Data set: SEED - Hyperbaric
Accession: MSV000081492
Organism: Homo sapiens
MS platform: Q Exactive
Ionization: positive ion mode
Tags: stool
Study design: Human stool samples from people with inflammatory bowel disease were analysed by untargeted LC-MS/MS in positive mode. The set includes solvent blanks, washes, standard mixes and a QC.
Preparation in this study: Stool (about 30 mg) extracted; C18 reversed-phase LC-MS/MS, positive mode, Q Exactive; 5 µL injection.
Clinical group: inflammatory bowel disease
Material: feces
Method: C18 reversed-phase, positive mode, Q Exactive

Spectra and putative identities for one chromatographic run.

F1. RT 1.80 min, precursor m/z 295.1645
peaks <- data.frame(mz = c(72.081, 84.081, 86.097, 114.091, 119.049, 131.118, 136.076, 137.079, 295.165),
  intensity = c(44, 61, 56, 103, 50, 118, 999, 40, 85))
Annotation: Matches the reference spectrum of H-Tyr-Leu-OH. Formula C15H22N2O4, ion [M+H]+, structure CC(C)CC(NC(=O)C(N)Cc1ccc(O)cc1)C(=O)O. Ambiguous: H-Tyr-Ile-OH (CCC(C)C(NC(=O)C(N)Cc1ccc(O)cc1)C(=O)O) fits too. Class: Organic acids and derivatives > Carboxylic acids and derivatives.
Peaks: 86.097 C5H12N+; 119.049 C8H7O+; 136.076 C8H10NO+; 295.165 C15H23N2O4+ precursor

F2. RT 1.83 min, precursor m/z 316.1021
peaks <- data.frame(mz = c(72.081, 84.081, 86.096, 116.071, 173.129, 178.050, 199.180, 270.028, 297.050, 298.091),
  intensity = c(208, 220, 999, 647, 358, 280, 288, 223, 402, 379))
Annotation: Likely formula C13H17NO8 ([M+H]+, ion C13H18NO8+).
Peaks: 72.081 C4H10N+; 84.081 C5H10N+; 86.096 C5H12N+; 116.071 C5H10NO2+; 178.050 C9H8NO3+; 298.091 C13H16NO7+ (H2O lost)

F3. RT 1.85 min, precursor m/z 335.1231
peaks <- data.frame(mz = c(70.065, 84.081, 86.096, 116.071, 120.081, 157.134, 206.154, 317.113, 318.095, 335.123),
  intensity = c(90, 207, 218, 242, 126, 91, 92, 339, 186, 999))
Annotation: Tentative composition C16H19N2O6+.
Peaks: 70.065 C4H8N+; 84.081 C5H10N+; 86.096 C5H12N+; 116.071 C5H10NO2+; 120.081 C8H10N+; 317.113 C16H17N2O5+ (H2O lost); 335.123 C16H19N2O6+ precursor

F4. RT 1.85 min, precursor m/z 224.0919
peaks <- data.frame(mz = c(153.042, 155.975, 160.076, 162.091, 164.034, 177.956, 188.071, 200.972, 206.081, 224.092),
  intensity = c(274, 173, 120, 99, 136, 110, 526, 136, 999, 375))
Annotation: Likely formula C11H13NO4 ([M+H]+, ion C11H14NO4+).
Peaks: 153.042 C7H7NO3+•; 160.076 C10H10NO+ (CH2O2 + H2O lost); 162.091 C10H12NO+ (CH2O3 lost); 164.034 C8H6NO3+ (C3H8O lost); 188.071 C11H10NO2+ (2 H2O lost); 206.081 C11H12NO3+ (H2O lost); 224.092 C11H14NO4+ precursor

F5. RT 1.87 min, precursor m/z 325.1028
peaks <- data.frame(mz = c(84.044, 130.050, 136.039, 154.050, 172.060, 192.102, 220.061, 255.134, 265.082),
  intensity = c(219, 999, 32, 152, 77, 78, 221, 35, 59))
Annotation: Likely formula C14H16N2O7 ([M+H]+, ion C14H17N2O7+). Likely class: Carboxylic acids and derivatives.
Chance of each structure for C14H16N2O7 [M+H]+: CC(=O)NC(CCC(=O)Nc1ccc(O)c(C(=O)O)c1)C(=O)O (in silico): 15%; CC(=O)NC(CCC(=O)Nc1cc(O)cc(C(=O)O)c1)C(=O)O (in silico): 3%; none of these: 82%
Peaks: 84.044 C4H6NO+; 130.050 C5H8NO3+; 154.050 C7H8NO3+; 172.060 C7H10NO4+; 192.102 C11H14NO2+; 220.061 C11H10NO4+; 265.082 C12H13N2O5+ (C2H4O2 lost)

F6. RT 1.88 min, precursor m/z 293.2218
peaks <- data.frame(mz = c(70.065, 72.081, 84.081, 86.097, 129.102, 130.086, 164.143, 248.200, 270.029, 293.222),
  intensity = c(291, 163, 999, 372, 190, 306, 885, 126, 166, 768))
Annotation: Ion formula C17H29N2O2+; adduct and structure open. Likely class: Carboxylic acids and derivatives.
Peaks: 70.065 C4H8N+; 72.081 C4H10N+; 84.081 C5H10N+; 86.097 C5H12N+; 129.102 C6H13N2O+; 130.086 C6H12NO2+; 164.143 C11H18N+; 248.200 C16H26NO+ (CH3NO lost); 293.222 C17H29N2O2+ precursor

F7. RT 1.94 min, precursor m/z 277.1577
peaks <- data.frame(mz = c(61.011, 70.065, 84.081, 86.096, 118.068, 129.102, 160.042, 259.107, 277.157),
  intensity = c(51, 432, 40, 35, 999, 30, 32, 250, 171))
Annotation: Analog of Met-Leu (CSCCC(N)C(=O)NC(CC(C)C)C(=O)O); mass difference +14.0157, +CH2. That gives C12H24N2O3S ([M+H]+). Most simply one more CH2 (methylated form or homolog), position undetermined. The scaffold is a hypothesis.
Peaks: 61.011 C2H5S+; 70.065 C4H8N+; 84.081 C5H10N+; 86.096 C5H12N+; 118.068 C5H12NS+; 277.157 C12H25N2O3S+ precursor

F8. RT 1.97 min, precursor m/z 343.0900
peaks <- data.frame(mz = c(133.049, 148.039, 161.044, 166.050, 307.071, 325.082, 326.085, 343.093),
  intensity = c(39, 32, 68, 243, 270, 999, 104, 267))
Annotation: Ion formula C17H15N2O6+; adduct and structure open.
Peaks: 161.044 C6H9O5+; 166.050 C8H8NO3+; 307.071 C17H11N2O4+ (2 H2O lost); 325.082 C17H13N2O5+ (H2O lost); 343.093 C17H15N2O6+ precursor

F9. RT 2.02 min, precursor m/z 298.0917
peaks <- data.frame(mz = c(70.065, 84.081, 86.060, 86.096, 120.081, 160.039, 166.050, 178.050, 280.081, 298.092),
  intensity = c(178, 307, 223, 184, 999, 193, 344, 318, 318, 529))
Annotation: Ion formula C13H16NO7+; adduct and structure open.
Chance of each structure for C13H17NO8 [M+H-H2O]+: O=C(O)c1cc(NC2OC(CO)C(O)C(O)C2O)ccc1O: 20%; O=C(O)c1ccc(O)c(NCC2(O)OC(CO)C(O)C2O)c1 (in silico): 5%; none of these: 75%
Peaks: 70.065 C4H8N+; 84.081 C5H10N+; 86.060 C4H8NO+; 86.096 C5H12N+; 120.081 C8H10N+; 160.039 C9H6NO2+; 166.050 C8H8NO3+; 178.050 C9H8NO3+; 280.081 C13H14NO6+ (H2O lost); 298.092 C13H16NO7+ precursor

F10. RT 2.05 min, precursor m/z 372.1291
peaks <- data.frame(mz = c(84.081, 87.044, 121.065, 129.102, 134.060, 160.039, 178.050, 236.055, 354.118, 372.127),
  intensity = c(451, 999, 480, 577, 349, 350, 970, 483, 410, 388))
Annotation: Likely formula C16H21NO9 ([M+H]+, ion C16H22NO9+).
Peaks: 84.081 C5H10N+; 87.044 C4H7O2+; 121.065 C8H9O+; 134.060 C8H8NO+; 160.039 C9H6NO2+; 178.050 C9H8NO3+; 236.055 C11H10NO5+; 354.118 C16H20NO8+ (H2O lost); 372.127 C16H22NO9+ precursor

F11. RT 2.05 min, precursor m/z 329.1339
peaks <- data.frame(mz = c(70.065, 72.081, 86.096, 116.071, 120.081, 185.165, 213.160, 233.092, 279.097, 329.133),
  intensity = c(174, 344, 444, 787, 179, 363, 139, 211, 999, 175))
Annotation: Likely formula C14H20N2O7 ([M+H]+, ion C14H21N2O7+). Likely class: Carboxylic acids and derivatives.
Chance of each structure for C14H20N2O7 [M+H]+: COC1=C(NC(C(=O)O)C(C)O)C=C(CO)CC1=NCC(=O)O (in silico): 10%; CC=C(NC1=C(OC)C(=NCC(=O)O)CC(O)(CO)C1)C(=O)O: 8%; none of these: 82%
Peaks: 70.065 C4H8N+; 72.081 C4H10N+; 86.096 C5H12N+; 116.071 C5H10NO2+; 120.081 C8H10N+; 213.160 C11H21N2O2+; 233.092 C12H13N2O3+ (C2H8O4 lost); 279.097 C13H15N2O5+ (CH6O2 lost); 329.133 C14H21N2O7+ precursor

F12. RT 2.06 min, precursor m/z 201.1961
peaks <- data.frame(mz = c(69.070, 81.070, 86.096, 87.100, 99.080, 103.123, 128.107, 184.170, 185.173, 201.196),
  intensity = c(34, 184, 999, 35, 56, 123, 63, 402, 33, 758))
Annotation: Level 2: C11H24N2O | [M+H]+ | CCCCCC(=O)NCCCCCN.
Peaks: 69.070 C5H9+; 81.070 C6H9+; 86.096 C5H12N+ (*CCCCCN); 99.080 C6H11O+ (*C(=O)CCCCC); 103.123 C5H15N2+ (*NCCCCCN); 128.107 C7H14NO+ (*CNC(=O)CCCCC); 184.170 C11H22NO+ (NH3 lost); 201.196 C11H25N2O+ precursor

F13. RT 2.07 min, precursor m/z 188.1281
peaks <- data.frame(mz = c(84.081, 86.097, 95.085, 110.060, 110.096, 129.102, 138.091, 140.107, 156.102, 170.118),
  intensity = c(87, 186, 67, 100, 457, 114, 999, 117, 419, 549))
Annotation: Likely formula C9H17NO3 ([M+H]+, ion C9H18NO3+).
Peaks: 84.081 C5H10N+; 86.097 C5H12N+; 95.085 C7H11+ (C2H7NO3 lost); 110.060 C6H8NO+ (C3H10O2 lost); 110.096 C7H12N+ (C2H6O3 lost); 138.091 C8H12NO+ (CH6O2 lost); 140.107 C8H14NO+ (CH4O2 lost); 156.102 C8H14NO2+ (CH4O lost); 170.118 C9H16NO2+ (H2O lost)

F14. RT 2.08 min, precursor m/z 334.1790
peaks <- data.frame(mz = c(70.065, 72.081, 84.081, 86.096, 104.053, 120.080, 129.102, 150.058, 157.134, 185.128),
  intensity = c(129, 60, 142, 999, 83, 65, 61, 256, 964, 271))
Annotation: Likely formula C14H27N3O4S ([M+H]+, ion C14H28N3O4S+).
Chance of each structure for C14H27N3O4S [M+H]+: Ala-Ile-Met, CCC(C)C(NC(=O)C(C)N)C(=O)NC(CCSC)C(=O)O: 30%; Ala-Leu-Met, CSCCC(NC(=O)C(CC(C)C)NC(=O)C(C)N)C(=O)O: 8%; none of these: 62%
Peaks: 70.065 C4H8N+; 72.081 C4H10N+; 84.081 C5H10N+; 86.096 C5H12N+; 104.053 C4H10NS+; 120.080 C8H10N+; 129.102 C6H13N2O+; 150.058 C5H12NO2S+; 157.134 C8H17N2O+; 185.128 C9H17N2O2+

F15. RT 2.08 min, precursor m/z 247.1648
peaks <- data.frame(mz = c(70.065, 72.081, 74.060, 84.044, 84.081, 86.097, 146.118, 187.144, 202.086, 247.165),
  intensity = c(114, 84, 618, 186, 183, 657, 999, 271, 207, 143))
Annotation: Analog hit: Thr-Ile | CCC(C)C(NC(=O)C(N)C(C)O)C(=O)O | [M+H]+ | delta +14.0157 | +CH2. Likely C11H22N2O4, observed as [M+H]+. Likely change: one more CH2 (methylated form or homolog). The formula is firmer than the structure.
Peaks: 70.065 C4H8N+; 72.081 C4H10N+; 74.060 C3H8NO+; 84.044 C4H6NO+; 84.081 C5H10N+; 86.097 C5H12N+; 146.118 C7H16NO2+; 187.144 C9H19N2O2+ (C2H4O2 lost); 247.165 C11H23N2O4+ precursor

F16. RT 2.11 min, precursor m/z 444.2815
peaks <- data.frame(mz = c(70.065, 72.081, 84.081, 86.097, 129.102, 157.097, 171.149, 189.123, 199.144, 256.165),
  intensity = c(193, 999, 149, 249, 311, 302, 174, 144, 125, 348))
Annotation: Likely formula C20H37N5O6 ([M+H]+, ion C20H38N5O6+). Likely class: Carboxylic acids and derivatives.
Chance of each structure for C20H37N5O6 [M+H]+: CC(NC(=O)C(NC(=O)C(NC(=O)C(NC(=O)CN)C(C)C)C(C)C)C(C)C)C(=O)O (in silico): 12%; CC(NC(=O)C(NC(=O)C(NC(=O)CN)C(C)C)C(C)C)C(=O)NC(C(=O)O)C(C)C (in silico): 3%; none of these: 85%
Peaks: 70.065 C4H8N+; 72.081 C4H10N+; 84.081 C5H10N+; 86.097 C5H12N+; 129.102 C6H13N2O+; 157.097 C7H13N2O2+; 171.149 C9H19N2O+; 189.123 C8H17N2O3+; 199.144 C10H19N2O2+; 256.165 C12H22N3O3+

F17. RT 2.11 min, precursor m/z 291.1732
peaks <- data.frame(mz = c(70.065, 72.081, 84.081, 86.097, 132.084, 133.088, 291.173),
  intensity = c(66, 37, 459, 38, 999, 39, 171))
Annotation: Level 3: related to the [M+H]+ ion of Met-Leu, CSCCC(N)C(=O)NC(CC(C)C)C(=O)O, with +C2H4 (+28.0313 Da). Likely C13H26N2O3S, observed as [M+H]+. The scaffold is a hypothesis.
Peaks: 70.065 C4H8N+; 84.081 C5H10N+; 86.097 C5H12N+; 132.084 C6H14NS+; 291.173 C13H27N2O3S+ precursor

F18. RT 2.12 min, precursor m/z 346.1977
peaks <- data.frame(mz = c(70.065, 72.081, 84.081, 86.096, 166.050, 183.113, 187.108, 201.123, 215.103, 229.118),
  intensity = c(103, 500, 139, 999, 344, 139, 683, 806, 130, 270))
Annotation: Likely formula C15H27N3O6 ([M+H]+, ion C15H28N3O6+). Likely class: Polypeptides.
Chance of each structure for C15H27N3O6 [M+H]+: Val-Asp-Ile, CCC(C)C(NC(=O)C(CC(=O)O)NC(=O)C(N)C(C)C)C(=O)O: 9%; Val-Asp-Leu, CC(C)CC(NC(=O)C(CC(=O)O)NC(=O)C(N)C(C)C)C(=O)O: 7%; none of these: 84%
Peaks: 70.065 C4H8N+; 72.081 C4H10N+; 84.081 C5H10N+; 86.096 C5H12N+; 166.050 C8H8NO3+; 183.113 C9H15N2O2+; 187.108 C8H15N2O3+; 201.123 C9H17N2O3+; 215.103 C9H15N2O4+; 229.118 C10H17N2O4+

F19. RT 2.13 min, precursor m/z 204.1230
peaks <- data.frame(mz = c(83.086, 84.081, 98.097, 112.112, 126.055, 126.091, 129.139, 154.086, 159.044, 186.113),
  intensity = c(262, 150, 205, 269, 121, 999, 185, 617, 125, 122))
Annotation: Ion formula C9H18NO4+; adduct and structure open.
Peaks: 83.086 C6H11+; 84.081 C5H10N+; 98.097 C6H12N+; 112.112 C7H14N+ (C2H4O4 lost); 126.055 C6H8NO2+ (C3H10O2 lost); 126.091 C7H12NO+ (C2H6O3 lost); 154.086 C8H12NO2+ (CH6O2 lost); 186.113 C9H16NO3+ (H2O lost)

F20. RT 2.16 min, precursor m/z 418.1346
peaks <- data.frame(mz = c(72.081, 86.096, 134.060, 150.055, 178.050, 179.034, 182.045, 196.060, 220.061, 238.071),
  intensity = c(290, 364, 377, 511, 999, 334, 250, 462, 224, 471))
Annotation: Ion formula C17H24NO11+; adduct and structure open.
Peaks: 72.081 C4H10N+; 86.096 C5H12N+; 134.060 C8H8NO+; 150.055 C8H8NO2+; 178.050 C9H8NO3+; 179.034 C9H7O4+; 182.045 C8H8NO4+; 196.060 C9H10NO4+; 220.061 C11H10NO4+; 238.071 C11H12NO5+

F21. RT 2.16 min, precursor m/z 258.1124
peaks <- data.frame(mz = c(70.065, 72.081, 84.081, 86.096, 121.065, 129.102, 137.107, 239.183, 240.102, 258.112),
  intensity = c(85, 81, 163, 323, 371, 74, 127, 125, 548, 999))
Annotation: Tentative composition C15H16NO3+.
Peaks: 70.065 C4H8N+; 72.081 C4H10N+; 84.081 C5H10N+; 121.065 C8H9O+; 240.102 C15H14NO2+ (H2O lost); 258.112 C15H16NO3+ precursor

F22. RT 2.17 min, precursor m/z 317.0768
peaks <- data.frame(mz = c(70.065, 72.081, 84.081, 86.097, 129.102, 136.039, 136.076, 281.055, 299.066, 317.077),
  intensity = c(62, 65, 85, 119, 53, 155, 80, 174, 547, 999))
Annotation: Likely formula C15H12N2O6 ([M+H]+, ion C15H13N2O6+). Likely class: Benzene and substituted derivatives.
Peaks: 136.039 C7H6NO2+; 281.055 C15H9N2O4+ (2 H2O lost); 299.066 C15H11N2O5+ (H2O lost); 317.077 C15H13N2O6+ precursor

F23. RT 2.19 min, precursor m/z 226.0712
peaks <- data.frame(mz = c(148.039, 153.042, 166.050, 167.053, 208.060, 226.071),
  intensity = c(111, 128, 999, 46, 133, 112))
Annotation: Likely formula C10H11NO5 ([M+H]+, ion C10H12NO5+). Likely class: Carboxylic acids and derivatives.
Chance of each structure for C10H11NO5 [M+H]+: O=C(O)CCNc1cc(C(=O)O)ccc1O (in silico): 20%; none of these: 80%
Peaks: 148.039 C8H6NO2+ (C2H6O3 lost); 153.042 C7H7NO3+•; 166.050 C8H8NO3+ (C2H4O2 lost); 208.060 C10H10NO4+ (H2O lost); 226.071 C10H12NO5+ precursor

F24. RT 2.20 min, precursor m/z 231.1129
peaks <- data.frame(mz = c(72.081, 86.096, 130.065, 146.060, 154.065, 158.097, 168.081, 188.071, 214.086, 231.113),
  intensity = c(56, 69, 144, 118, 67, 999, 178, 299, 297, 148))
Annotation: [M+H]+ of Tetrahydroharman-3-carboxylic acid (C13H14N2O2); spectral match. CC1NC(C(=O)O)Cc2c1[nH]c1ccccc21. Belongs to Harmala alkaloids.
Peaks: 130.065 C9H8N+ indolylmethyl (quinolinium); 146.060 C9H8NO+ (C4H7NO lost); 154.065 C11H8N+ (C2H7NO2 lost); 158.097 C11H12N+ (C2H3NO2 lost); 168.081 C12H10N+ (CH5NO2 lost); 188.071 C11H10NO2+ (C2H5N lost); 214.086 C13H12NO2+ (NH3 lost); 231.113 C13H15N2O2+ precursor

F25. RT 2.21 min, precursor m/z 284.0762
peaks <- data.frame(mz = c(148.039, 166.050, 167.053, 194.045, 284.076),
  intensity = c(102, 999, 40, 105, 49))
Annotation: Likely formula C12H13NO7 ([M+H]+, ion C12H14NO7+). Likely class: Carboxylic acids and derivatives.
Peaks: 148.039 C8H6NO2+; 166.050 C8H8NO3+; 194.045 C9H8NO4+ (C3H6O3 lost); 284.076 C12H14NO7+ precursor

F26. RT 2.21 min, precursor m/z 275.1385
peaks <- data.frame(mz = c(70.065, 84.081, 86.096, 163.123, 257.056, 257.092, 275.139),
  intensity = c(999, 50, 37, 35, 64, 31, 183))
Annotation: Likely formula C15H18N2O3 ([M+H]+, ion C15H19N2O3+). Likely class: Carboxylic acids and derivatives.
Chance of each structure for C15H18N2O3 [M+H]+: O=C(O)C1Cc2ccccc2CN1C(=O)C1CCCN1: 32%; O=C(NC1(C(=O)O)Cc2ccccc2C1)C1CCCN1 (in silico): 5%; O=C(O)C1c2ccccc2CCN1C(=O)C1CCCN1: 4%; none of these: 59%
Peaks: 70.065 C4H8N+; 84.081 C5H10N+; 275.139 C15H19N2O3+ precursor

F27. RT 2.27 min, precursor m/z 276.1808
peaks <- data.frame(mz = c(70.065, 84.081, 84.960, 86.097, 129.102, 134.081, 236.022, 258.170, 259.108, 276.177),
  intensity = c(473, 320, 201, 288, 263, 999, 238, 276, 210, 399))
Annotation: Ion formula C13H26NO5+; adduct and structure open. Likely class: Carboxylic acids and derivatives.
Chance of each structure for C13H25NO5 [M+H]+: CC(C)OC(=O)C(CCCO)NC(=O)OC(C)(C)C: 15%; CN(CCO)CC(=O)OC(C)(C)C(=O)OC(C)(C)C: 3%; CCOC(=O)CCN(CCCO)CCC(=O)OCC: 3%; none of these: 79%
Peaks: 70.065 C4H8N+; 84.081 C5H10N+; 86.097 C5H12N+; 134.081 C5H12NO3+; 258.170 C13H24NO4+ (H2O lost); 276.177 C13H26NO5+ precursor

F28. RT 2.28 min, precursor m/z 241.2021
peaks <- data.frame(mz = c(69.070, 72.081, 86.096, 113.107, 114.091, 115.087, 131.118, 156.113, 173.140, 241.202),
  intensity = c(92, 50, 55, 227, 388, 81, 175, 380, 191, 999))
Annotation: Likely formula C12H24N4O ([M+H]+, ion C12H25N4O+). Likely class: Carboxylic acids and derivatives.
Chance of each structure for C12H24N4O [M+H]+: CC(=O)NCCCCNC(N)=NCC=C(C)C: 29%; CC(=O)NCCCCN(CC=C(C)C)C(=N)N: 24%; none of these: 47%
Peaks: 69.070 C5H9+; 72.081 C4H10N+; 86.096 C5H12N+; 113.107 C6H13N2+; 114.091 C6H12NO+; 115.087 C5H11N2O+; 131.118 C6H15N2O+; 156.113 C7H14N3O+ (C5H11N lost); 173.140 C7H17N4O+ (C5H8 lost); 241.202 C12H25N4O+ precursor

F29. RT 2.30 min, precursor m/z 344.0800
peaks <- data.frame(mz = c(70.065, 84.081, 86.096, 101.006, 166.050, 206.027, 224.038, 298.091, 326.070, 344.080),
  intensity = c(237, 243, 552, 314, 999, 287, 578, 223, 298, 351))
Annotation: Best formula C14H17NO7S as [M+H]+; not identified further.
Peaks: 70.065 C4H8N+; 84.081 C5H10N+; 86.096 C5H12N+; 101.006 C4H5OS+; 166.050 C8H8NO3+; 206.027 C10H8NO2S+; 224.038 C10H10NO3S+; 298.091 C13H16NO7+ (CH2S lost); 326.070 C14H16NO6S+ (H2O lost); 344.080 C14H18NO7S+ precursor

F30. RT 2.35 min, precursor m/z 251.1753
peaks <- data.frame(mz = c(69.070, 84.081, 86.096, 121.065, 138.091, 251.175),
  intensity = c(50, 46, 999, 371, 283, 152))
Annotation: Likely formula C14H22N2O2 ([M+H]+, ion C14H23N2O2+). Likely class: Carboxylic acids and derivatives.
Peaks: 69.070 C5H9+; 84.081 C5H10N+; 86.096 C5H12N+; 121.065 C8H9O+; 138.091 C8H12NO+; 251.175 C14H23N2O2+ precursor

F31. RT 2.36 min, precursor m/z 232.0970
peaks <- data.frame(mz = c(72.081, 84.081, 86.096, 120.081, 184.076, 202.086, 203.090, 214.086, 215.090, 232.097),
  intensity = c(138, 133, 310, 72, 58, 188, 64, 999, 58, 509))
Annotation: Likely formula C13H13NO3 ([M+H]+, ion C13H14NO3+).
Peaks: 84.081 C5H10N+; 120.081 C8H10N+; 184.076 C12H10NO+ (CH4O2 lost); 202.086 C12H12NO2+ (CH2O lost); 214.086 C13H12NO2+ (H2O lost); 232.097 C13H14NO3+ precursor

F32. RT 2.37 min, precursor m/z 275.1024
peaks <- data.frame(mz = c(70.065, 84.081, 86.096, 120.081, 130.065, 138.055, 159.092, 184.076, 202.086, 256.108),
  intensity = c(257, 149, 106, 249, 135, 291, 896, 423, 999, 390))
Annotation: Ion C14H15N2O4+; neutral C14H14N2O4, RDBE 9; structure open.
Peaks: 70.065 C4H8N+; 84.081 C5H10N+; 120.081 C8H10N+; 130.065 C9H8N+; 138.055 C7H8NO2+; 159.092 C10H11N2+; 184.076 C12H10NO+ (C2H5NO3 lost); 202.086 C12H12NO2+ (C2H3NO2 lost)

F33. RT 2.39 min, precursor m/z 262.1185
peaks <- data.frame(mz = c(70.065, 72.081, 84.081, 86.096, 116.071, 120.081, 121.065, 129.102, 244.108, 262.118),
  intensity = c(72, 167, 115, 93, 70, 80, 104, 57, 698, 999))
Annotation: Likely formula C13H15N3O3 ([M+H]+, ion C13H16N3O3+).
Peaks: 70.065 C4H8N+; 72.081 C4H10N+; 84.081 C5H10N+; 86.096 C5H12N+; 116.071 C5H10NO2+; 120.081 C8H10N+; 121.065 C8H9O+; 244.108 C13H14N3O2+ (H2O lost); 262.118 C13H16N3O3+ precursor

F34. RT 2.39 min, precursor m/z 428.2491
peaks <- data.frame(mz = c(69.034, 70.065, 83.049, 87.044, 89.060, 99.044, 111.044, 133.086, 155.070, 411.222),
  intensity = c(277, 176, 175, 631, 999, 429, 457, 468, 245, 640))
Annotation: Likely formula C18H34O10 ([M+NH4]+, ion C18H38NO10+).
Peaks: 69.034 C4H5O+; 83.049 C5H7O+; 87.044 C4H7O2+; 89.060 C4H9O2+; 99.044 C5H7O2+; 111.044 C6H7O2+; 133.086 C6H13O3+; 155.070 C8H11O3+; 411.222 C18H35O10+ (NH3 lost)

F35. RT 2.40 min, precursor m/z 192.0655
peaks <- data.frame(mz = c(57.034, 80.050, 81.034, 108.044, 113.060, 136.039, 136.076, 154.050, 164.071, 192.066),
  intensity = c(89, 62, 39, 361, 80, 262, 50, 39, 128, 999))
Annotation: Ion formula C10H10NO3+; adduct and structure open.
Chance of each structure: 2-hydroxy-5-(propanoylamino)benzoic acid, CCC(=O)Nc1ccc(O)c(C(=O)O)c1 as [M+H-H2O]+: 30%; 2-ethyl-4-(furan-2-ylmethylidene)-1,3-oxazol-5-one, CCC1=NC(=Cc2ccco2)C(=O)O1 as [M+H]+: 5%; none of these: 65%
Peaks: 57.034 C3H5O+; 80.050 C5H6N+; 81.034 C5H5O+; 108.044 C6H6NO+ (C4H4O2 lost); 136.039 C7H6NO2+ (C3H4O lost); 136.076 C8H10NO+ (C2O2 lost); 154.050 C7H8NO3+ (C3H2 lost); 164.071 C9H10NO2+ (CO lost); 192.066 C10H10NO3+ precursor

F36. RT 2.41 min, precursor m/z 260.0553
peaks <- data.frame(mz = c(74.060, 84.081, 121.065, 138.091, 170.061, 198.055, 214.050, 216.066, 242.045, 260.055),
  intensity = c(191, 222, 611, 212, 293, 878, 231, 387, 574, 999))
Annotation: Likely formula C13H9NO5 ([M+H]+, ion C13H10NO5+).
Peaks: 170.061 C11H8NO+ (C2H2O4 lost); 198.055 C12H8NO2+ (CH2O3 lost); 214.050 C12H8NO3+ (CH2O2 lost); 216.066 C12H10NO3+ (CO2 lost); 242.045 C13H8NO4+ (H2O lost); 260.055 C13H10NO5+ precursor

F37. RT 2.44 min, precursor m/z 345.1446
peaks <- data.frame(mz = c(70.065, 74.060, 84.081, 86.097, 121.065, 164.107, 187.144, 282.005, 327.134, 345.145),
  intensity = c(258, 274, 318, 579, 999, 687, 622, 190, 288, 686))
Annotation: Likely formula C18H20N2O5 ([M+H]+, ion C18H21N2O5+).
Peaks: 70.065 C4H8N+; 74.060 C3H8NO+; 84.081 C5H10N+; 86.097 C5H12N+; 121.065 C8H9O+; 164.107 C10H14NO+; 327.134 C18H19N2O4+ (H2O lost); 345.145 C18H21N2O5+ precursor

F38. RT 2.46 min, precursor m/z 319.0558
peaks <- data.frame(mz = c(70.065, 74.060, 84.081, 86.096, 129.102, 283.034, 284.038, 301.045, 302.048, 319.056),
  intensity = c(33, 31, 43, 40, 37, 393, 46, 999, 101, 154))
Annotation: Likely formula C14H10N2O7 ([M+H]+, ion C14H11N2O7+).
Chance of each structure for C14H10N2O7 [M+H]+: O=C(O)c1cc(N=Nc2cc(C(=O)O)c(O)cc2O)ccc1O (in silico): 6%; O=C(O)c1cc(N=Nc2ccc(O)c(C(=O)O)c2O)ccc1O (in silico): 3%; Nc1c(O)cc(N=C2C(=O)C=CC=C2C(=O)O)c(O)c1C(=O)O: 3%; none of these: 88%
Peaks: 301.045 C14H9N2O6+ (H2O lost); 319.056 C14H11N2O7+ precursor
